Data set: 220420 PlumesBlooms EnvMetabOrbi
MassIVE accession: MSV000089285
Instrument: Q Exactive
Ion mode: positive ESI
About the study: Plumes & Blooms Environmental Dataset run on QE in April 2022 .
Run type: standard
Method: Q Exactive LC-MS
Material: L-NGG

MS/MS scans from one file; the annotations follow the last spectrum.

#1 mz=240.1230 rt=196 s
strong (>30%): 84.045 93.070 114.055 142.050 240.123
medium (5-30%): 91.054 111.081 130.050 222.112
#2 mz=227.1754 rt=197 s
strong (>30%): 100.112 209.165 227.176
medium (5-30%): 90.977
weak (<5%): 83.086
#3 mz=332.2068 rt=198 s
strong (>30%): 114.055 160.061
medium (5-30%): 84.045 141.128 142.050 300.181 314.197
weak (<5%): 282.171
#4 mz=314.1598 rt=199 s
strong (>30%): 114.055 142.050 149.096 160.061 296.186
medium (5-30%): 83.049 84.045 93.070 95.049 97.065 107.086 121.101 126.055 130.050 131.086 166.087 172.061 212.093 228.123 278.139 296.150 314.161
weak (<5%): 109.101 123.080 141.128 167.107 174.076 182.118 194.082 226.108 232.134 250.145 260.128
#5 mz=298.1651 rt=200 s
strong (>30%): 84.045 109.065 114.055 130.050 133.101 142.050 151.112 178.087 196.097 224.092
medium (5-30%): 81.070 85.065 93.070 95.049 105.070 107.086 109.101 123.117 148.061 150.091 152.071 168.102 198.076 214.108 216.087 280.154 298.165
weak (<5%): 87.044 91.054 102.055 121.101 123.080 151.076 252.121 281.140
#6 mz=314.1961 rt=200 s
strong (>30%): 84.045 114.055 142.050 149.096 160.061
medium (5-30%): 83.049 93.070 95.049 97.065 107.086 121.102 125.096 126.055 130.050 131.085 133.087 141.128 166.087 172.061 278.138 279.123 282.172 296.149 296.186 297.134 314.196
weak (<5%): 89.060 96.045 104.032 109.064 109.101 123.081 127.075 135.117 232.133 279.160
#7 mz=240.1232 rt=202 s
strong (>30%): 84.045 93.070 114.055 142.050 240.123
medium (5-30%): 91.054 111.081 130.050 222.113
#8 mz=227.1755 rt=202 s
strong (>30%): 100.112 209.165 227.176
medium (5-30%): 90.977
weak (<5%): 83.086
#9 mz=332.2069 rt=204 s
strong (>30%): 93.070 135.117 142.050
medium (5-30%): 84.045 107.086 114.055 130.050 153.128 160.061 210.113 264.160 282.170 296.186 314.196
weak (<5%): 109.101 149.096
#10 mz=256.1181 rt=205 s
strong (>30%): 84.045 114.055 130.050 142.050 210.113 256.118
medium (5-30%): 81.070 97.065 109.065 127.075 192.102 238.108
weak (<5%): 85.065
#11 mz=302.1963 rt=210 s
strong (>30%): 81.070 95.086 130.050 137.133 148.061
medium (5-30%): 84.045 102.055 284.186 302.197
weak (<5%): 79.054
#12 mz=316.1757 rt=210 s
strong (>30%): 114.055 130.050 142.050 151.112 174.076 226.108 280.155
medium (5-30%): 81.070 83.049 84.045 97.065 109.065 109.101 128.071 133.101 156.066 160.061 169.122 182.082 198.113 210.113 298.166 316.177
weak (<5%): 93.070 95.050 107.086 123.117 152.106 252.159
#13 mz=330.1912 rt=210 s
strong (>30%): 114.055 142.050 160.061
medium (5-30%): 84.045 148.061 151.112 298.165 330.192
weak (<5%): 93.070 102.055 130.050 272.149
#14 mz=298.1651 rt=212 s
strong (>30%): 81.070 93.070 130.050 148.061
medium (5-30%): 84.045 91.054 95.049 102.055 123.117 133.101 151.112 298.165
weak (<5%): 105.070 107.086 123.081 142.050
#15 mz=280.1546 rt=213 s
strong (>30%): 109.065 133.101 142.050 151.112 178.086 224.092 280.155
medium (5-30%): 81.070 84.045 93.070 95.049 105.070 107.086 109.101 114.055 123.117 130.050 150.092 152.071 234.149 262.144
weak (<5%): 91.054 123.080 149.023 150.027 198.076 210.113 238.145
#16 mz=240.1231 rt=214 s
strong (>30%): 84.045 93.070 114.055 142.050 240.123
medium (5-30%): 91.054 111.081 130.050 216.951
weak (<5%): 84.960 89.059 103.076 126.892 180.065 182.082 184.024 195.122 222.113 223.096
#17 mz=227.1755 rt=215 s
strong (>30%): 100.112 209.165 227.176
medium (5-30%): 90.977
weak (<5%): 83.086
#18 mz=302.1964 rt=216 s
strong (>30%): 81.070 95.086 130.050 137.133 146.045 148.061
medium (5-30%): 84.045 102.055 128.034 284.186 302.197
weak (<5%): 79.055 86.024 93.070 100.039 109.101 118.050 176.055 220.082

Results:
1 (240.1230): The ion is C12H18NO4+.
Peak formulas, by exact mass: 240.123: C12H18NO4+ precursor; 222.112: C12H16NO3+ (loss of H2O); 114.055: C5H8NO2+ (loss of C7H10O2); 111.081: C7H11O+ (loss of C5H7NO3); 93.070: C7H9+ (loss of C5H9NO4); 91.054: C7H7+ (loss of C5H11NO4); 84.045: C4H6NO+ (loss of C8H12O3)
2 (227.1754): The ion is C12H23N2O2+.
Peak formulas, by exact mass: 227.176: C12H23N2O2+ precursor; 209.165: C12H21N2O+ (loss of H2O); 100.112: C6H14N+ (loss of C6H9NO2)
3 (332.2068): Likely formula C16H29NO6 ([M+H]+, ion C16H30NO6+).
Peak formulas, by exact mass: 314.197: C16H28NO5+ (loss of H2O); 300.181: C15H26NO5+ (loss of CH4O); 160.061: C6H10NO4+ (loss of C10H20O2); 141.128: C9H17O+ (loss of C7H13NO5); 114.055: C5H8NO2+; 84.045: C4H6NO+
4 (314.1598): The ion is C15H24NO6+.
Peak formulas, by exact mass: 314.161: C15H24NO6+ precursor; 296.150: C15H22NO5+ (loss of H2O); 278.139: C15H20NO4+ (loss of 2 H2O); 232.134: C14H18NO2+ (loss of CH6O4); 228.123: C11H18NO4+ (loss of C4H6O2); 226.108: C11H16NO4+ (loss of C4H8O2); 212.093: C10H14NO4+ (loss of C5H10O2); 174.076: C7H12NO4+ (loss of C8H12O2); 172.061: C7H10NO4+ (loss of C8H14O2); 167.107: C10H15O2+ (loss of C5H9NO4); 166.087: C9H12NO2+ (loss of C6H12O4); 160.061: C6H10NO4+ (loss of C9H14O2); 149.096: C10H13O+ (loss of C5H11NO5); 141.128: C9H17O+ (loss of C6H7NO5); 131.086: C10H11+ (loss of C5H13NO6); 126.055: C6H8NO2+ (loss of C9H16O4); 121.101: C9H13+ (loss of C6H11NO6); 114.055: C5H8NO2+; 107.086: C8H11+; 97.065: C6H9O+; 95.049: C6H7O+; 93.070: C7H9+; 84.045: C4H6NO+; 83.049: C5H7O+
5 (298.1651): The ion is C15H24NO5+.
Peak formulas, by exact mass: 298.165: C15H24NO5+ precursor; 280.154: C15H22NO4+ (loss of H2O); 224.092: C11H14NO4+ (loss of C4H10O); 216.087: C9H14NO5+ (loss of C6H10); 214.108: C10H16NO4+ (loss of C5H8O); 198.076: C9H12NO4+ (loss of C6H12O); 196.097: C10H14NO3+ (loss of C5H10O2); 178.087: C10H12NO2+ (loss of C5H12O3); 168.102: C9H14NO2+ (loss of C6H10O3); 152.071: C8H10NO2+ (loss of C7H14O3); 151.112: C10H15O+ (loss of C5H9NO4); 150.091: C9H12NO+ (loss of C6H12O4); 148.061: C5H10NO4+ (loss of C10H14O); 133.101: C10H13+ (loss of C5H11NO5); 123.117: C9H15+ (loss of C6H9NO5); 114.055: C5H8NO2+ (loss of C10H16O3); 109.101: C8H13+ (loss of C7H11NO5); 109.065: C7H9O+ (loss of C8H15NO4); 107.086: C8H11+ (loss of C7H13NO5); 105.070: C8H9+ (loss of C7H15NO5); 95.049: C6H7O+; 93.070: C7H9+; 87.044: C4H7O2+; 85.065: C5H9O+; 84.045: C4H6NO+; 81.070: C6H9+
6 (314.1961): Likely formula C16H27NO5 ([M+H]+, ion C16H28NO5+). Likely class: Carboxylic acids and derivatives.
Peak formulas, by exact mass: 314.196: C16H28NO5+ precursor; 296.186: C16H26NO4+ (loss of H2O); 279.160: C16H23O4+ (loss of H2O + NH3); 172.061: C7H10NO4+ (loss of C9H18O); 166.087: C9H12NO2+ (loss of C7H16O3); 160.061: C6H10NO4+ (loss of C10H18O); 149.096: C10H13O+ (loss of C6H15NO4); 141.128: C9H17O+ (loss of C7H11NO4); 133.087: C6H13O3+ (loss of C10H15NO2); 131.085: C10H11+ (loss of C6H17NO5); 127.075: C7H11O2+ (loss of C9H17NO3); 126.055: C6H8NO2+ (loss of C10H20O3); 125.096: C8H13O+ (loss of C8H15NO4); 123.081: C8H11O+ (loss of C8H17NO4); 121.102: C9H13+ (loss of C7H15NO5); 114.055: C5H8NO2+; 109.101: C8H13+; 109.064: C7H9O+; 107.086: C8H11+; 97.065: C6H9O+; 96.045: C5H6NO+; 95.049: C6H7O+; 93.070: C7H9+; 84.045: C4H6NO+; 83.049: C5H7O+
7 (240.1232): The ion is C12H18NO4+.
Peak formulas, by exact mass: 240.123: C12H18NO4+ precursor; 222.113: C12H16NO3+ (loss of H2O); 114.055: C5H8NO2+ (loss of C7H10O2); 111.081: C7H11O+ (loss of C5H7NO3); 93.070: C7H9+ (loss of C5H9NO4); 91.054: C7H7+ (loss of C5H11NO4); 84.045: C4H6NO+ (loss of C8H12O3)
8 (227.1755): The ion is C12H23N2O2+.
Peak formulas, by exact mass: 227.176: C12H23N2O2+ precursor; 209.165: C12H21N2O+ (loss of H2O); 100.112: C6H14N+ (loss of C6H9NO2); 83.086: C6H11+ (loss of C6H12N2O2)
9 (332.2069): Likely formula C16H29NO6 ([M+H]+, ion C16H30NO6+).
Possible structures for C16H29NO6 [M+H]+ (probability): 0.19 COC(C)(C)C(O)CCC(C)=CCNC(CCC(=O)O)C(=O)O (in silico); 0.81 none of these
Peak formulas, by exact mass: 314.196: C16H28NO5+ (loss of H2O); 296.186: C16H26NO4+ (loss of 2 H2O); 282.170: C15H24NO4+ (loss of CH6O2); 264.160: C15H22NO3+ (loss of CH8O3); 160.061: C6H10NO4+ (loss of C10H20O2); 153.128: C10H17O+ (loss of C6H13NO5); 135.117: C10H15+ (loss of C6H15NO6); 114.055: C5H8NO2+; 109.101: C8H13+; 107.086: C8H11+; 93.070: C7H9+; 84.045: C4H6NO+
10 (256.1181): Likely formula C12H17NO5 ([M+H]+, ion C12H18NO5+).
Peak formulas, by exact mass: 256.118: C12H18NO5+ precursor; 238.108: C12H16NO4+ (loss of H2O); 210.113: C11H16NO3+ (loss of CH2O2); 192.102: C11H14NO2+ (loss of CH2O2 + H2O); 127.075: C7H11O2+ (loss of C5H7NO3); 114.055: C5H8NO2+ (loss of C7H10O3); 109.065: C7H9O+ (loss of C5H9NO4); 97.065: C6H9O+ (loss of C6H9NO4); 85.065: C5H9O+ (loss of C7H9NO4); 84.045: C4H6NO+ (loss of C8H12O4); 81.070: C6H9+ (loss of C6H9NO5)
11 (302.1963): The ion is C15H28NO5+.
Peak formulas, by exact mass: 302.197: C15H28NO5+ precursor; 284.186: C15H26NO4+ (loss of H2O); 148.061: C5H10NO4+ (loss of C10H18O); 137.133: C10H17+ (loss of C5H11NO5); 102.055: C4H8NO2+; 95.086: C7H11+; 84.045: C4H6NO+; 81.070: C6H9+
12 (316.1757): The ion is C15H26NO6+. Likely class: Carboxylic acids and derivatives.
Peak formulas, by exact mass: 316.177: C15H26NO6+ precursor; 298.166: C15H24NO5+ (loss of H2O); 280.155: C15H22NO4+ (loss of 2 H2O); 226.108: C11H16NO4+ (loss of C4H10O2); 210.113: C11H16NO3+ (loss of C4H10O3); 198.113: C10H16NO3+ (loss of C5H10O3); 182.082: C9H12NO3+ (loss of C6H14O3); 174.076: C7H12NO4+ (loss of C8H14O2); 169.122: C10H17O2+ (loss of C5H9NO4); 160.061: C6H10NO4+ (loss of C9H16O2); 156.066: C7H10NO3+ (loss of C8H16O3); 152.106: C9H14NO+ (loss of C6H12O5); 151.112: C10H15O+ (loss of C5H11NO5); 133.101: C10H13+ (loss of C5H13NO6); 128.071: C6H10NO2+ (loss of C9H16O4); 114.055: C5H8NO2+; 109.101: C8H13+; 109.065: C7H9O+; 97.065: C6H9O+; 95.050: C6H7O+; 84.045: C4H6NO+; 83.049: C5H7O+; 81.070: C6H9+
13 (330.1912): Likely formula C16H27NO6 ([M+H]+, ion C16H28NO6+).
Peak formulas, by exact mass: 330.192: C16H28NO6+ precursor; 298.165: C15H24NO5+ (loss of CH4O); 160.061: C6H10NO4+ (loss of C10H18O2); 151.112: C10H15O+ (loss of C6H13NO5); 148.061: C5H10NO4+ (loss of C11H18O2); 114.055: C5H8NO2+; 93.070: C7H9+; 84.045: C4H6NO+
14 (298.1651): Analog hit: a known compound | CC(=CCNC(CCC(=O)O)C(=O)O)CCC=C(C)C(=O)O | [M+H]+ | delta -15.9949 | -O. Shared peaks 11, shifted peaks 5. Likely C15H23NO5, observed as [M+H]+. Suggests one oxygen fewer (a deoxy form). The scaffold is a hypothesis. May be an in-source fragment of 12.
Peak formulas, by exact mass: 298.165: C15H24NO5+ precursor; 151.112: C10H15O+ (loss of C5H9NO4); 148.061: C5H10NO4+ (loss of C10H14O); 133.101: C10H13+ (loss of C5H11NO5); 123.117: C9H15+ (loss of C6H9NO5); 123.081: C8H11O+ (loss of C7H13NO4); 107.086: C8H11+ (loss of C7H13NO5); 105.070: C8H9+ (loss of C7H15NO5); 102.055: C4H8NO2+ (loss of C11H16O3); 95.049: C6H7O+; 93.070: C7H9+; 91.054: C7H7+; 84.045: C4H6NO+; 81.070: C6H9+
15 (280.1546): The ion is C15H22NO4+.
Peak formulas, by exact mass: 280.155: C15H22NO4+ precursor; 262.144: C15H20NO3+ (loss of H2O); 234.149: C14H20NO2+ (loss of CH2O2); 224.092: C11H14NO4+ (loss of C4H8); 210.113: C11H16NO3+ (loss of C4H6O); 198.076: C9H12NO4+ (loss of C6H10); 178.086: C10H12NO2+ (loss of C5H10O2); 152.071: C8H10NO2+ (loss of C7H12O2); 151.112: C10H15O+ (loss of C5H7NO3); 150.092: C9H12NO+ (loss of C6H10O3); 133.101: C10H13+ (loss of C5H9NO4); 123.117: C9H15+ (loss of C6H7NO4); 114.055: C5H8NO2+ (loss of C10H14O2); 109.101: C8H13+ (loss of C7H9NO4); 109.065: C7H9O+ (loss of C8H13NO3); 107.086: C8H11+ (loss of C7H11NO4); 105.070: C8H9+ (loss of C7H13NO4); 95.049: C6H7O+ (loss of C9H15NO3); 93.070: C7H9+ (loss of C8H13NO4); 84.045: C4H6NO+ (loss of C11H16O3); 81.070: C6H9+ (loss of C9H13NO4)
16 (240.1231): The ion is C12H18NO4+.
Peak formulas, by exact mass: 240.123: C12H18NO4+ precursor; 222.113: C12H16NO3+ (loss of H2O); 180.065: C9H10NO3+ (loss of C3H8O); 114.055: C5H8NO2+ (loss of C7H10O2); 111.081: C7H11O+ (loss of C5H7NO3); 93.070: C7H9+ (loss of C5H9NO4); 91.054: C7H7+ (loss of C5H11NO4); 84.045: C4H6NO+ (loss of C8H12O3)
17 (227.1755): The ion is C12H23N2O2+.
Peak formulas, by exact mass: 227.176: C12H23N2O2+ precursor; 209.165: C12H21N2O+ (loss of H2O); 100.112: C6H14N+ (loss of C6H9NO2); 83.086: C6H11+ (loss of C6H12N2O2)
18 (302.1964): Likely formula C15H27NO5 ([M+H]+, ion C15H28NO5+).
Possible structures for C15H27NO5 [M+H]+ (probability): 0.16 CC(=CCNC(CCC(=O)O)C(=O)O)CCCC(C)(C)O (in silico); 0.84 none of these
Peak formulas, by exact mass: 302.197: C15H28NO5+ precursor; 284.186: C15H26NO4+ (loss of H2O); 176.055: C6H10NO5+ (loss of C9H18); 148.061: C5H10NO4+ (loss of C10H18O); 146.045: C5H8NO4+ (loss of C10H20O); 137.133: C10H17+ (loss of C5H11NO5); 128.034: C5H6NO3+ (loss of C10H22O2); 102.055: C4H8NO2+; 100.039: C4H6NO2+; 95.086: C7H11+; 93.070: C7H9+; 84.045: C4H6NO+; 81.070: C6H9+; 79.055: C6H7+
